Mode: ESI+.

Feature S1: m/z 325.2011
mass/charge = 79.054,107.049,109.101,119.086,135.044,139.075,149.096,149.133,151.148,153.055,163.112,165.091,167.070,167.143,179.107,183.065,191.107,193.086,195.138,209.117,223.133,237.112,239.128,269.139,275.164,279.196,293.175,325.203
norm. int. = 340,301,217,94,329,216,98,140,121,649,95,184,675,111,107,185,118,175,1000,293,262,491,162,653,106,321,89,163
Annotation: The ion is C18H29O5+. Estimated probability 0.99. It comes off at 586 s.

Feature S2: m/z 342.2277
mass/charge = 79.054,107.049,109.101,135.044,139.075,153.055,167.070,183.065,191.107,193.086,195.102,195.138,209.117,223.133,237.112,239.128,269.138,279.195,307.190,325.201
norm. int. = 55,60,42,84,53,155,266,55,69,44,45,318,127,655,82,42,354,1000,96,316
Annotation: C18H32NO5+; most likely C18H28O5 as [M+NH4]+. No structure assigned. Estimated probability 0.95. It comes off at 587 s.

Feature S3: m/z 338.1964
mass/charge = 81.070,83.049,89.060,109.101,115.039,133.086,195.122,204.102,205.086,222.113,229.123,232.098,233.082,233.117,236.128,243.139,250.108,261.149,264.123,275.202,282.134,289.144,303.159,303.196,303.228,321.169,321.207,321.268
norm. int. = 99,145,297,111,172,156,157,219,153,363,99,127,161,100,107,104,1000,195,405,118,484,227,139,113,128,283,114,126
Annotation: The ion is C18H28NO5+. Estimated probability 1.00. It comes off at 596 s.

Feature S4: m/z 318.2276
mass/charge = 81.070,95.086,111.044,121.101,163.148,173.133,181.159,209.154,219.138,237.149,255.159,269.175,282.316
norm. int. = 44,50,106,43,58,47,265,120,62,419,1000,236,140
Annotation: C16H32NO5+; most likely C16H28O5 as [M+NH4]+. No structure assigned. Estimated probability 0.98. It comes off at 596 s.

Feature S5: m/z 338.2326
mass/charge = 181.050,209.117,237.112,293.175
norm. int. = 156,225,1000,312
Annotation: Tentative composition C19H32NO4+. Estimated probability 0.80. It comes off at 599 s.

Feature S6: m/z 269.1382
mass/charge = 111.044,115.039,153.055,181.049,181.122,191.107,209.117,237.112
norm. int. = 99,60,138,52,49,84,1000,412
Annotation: The ion is C14H21O5+. Estimated probability 1.00. It comes off at 600 s.

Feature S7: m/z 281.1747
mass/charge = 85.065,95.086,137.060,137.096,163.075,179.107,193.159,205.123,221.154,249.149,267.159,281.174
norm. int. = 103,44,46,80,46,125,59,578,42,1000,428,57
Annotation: C16H25O4+; most likely C16H24O4 as [M+H]+. No structure assigned. Estimated probability 0.96. It comes off at 601 s.

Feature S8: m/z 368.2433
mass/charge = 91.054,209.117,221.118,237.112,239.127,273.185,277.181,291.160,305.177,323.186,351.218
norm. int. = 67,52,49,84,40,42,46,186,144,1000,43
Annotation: The ion is C20H34NO5+. Estimated probability 0.99. It comes off at 602 s.

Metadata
Source given for the study: Ocean Environmental Samples
Acquired on: Q Exactive
Run details: method: Q Exactive LC-MS
Project: 220420 PlumesBlooms EnvMetabOrbi
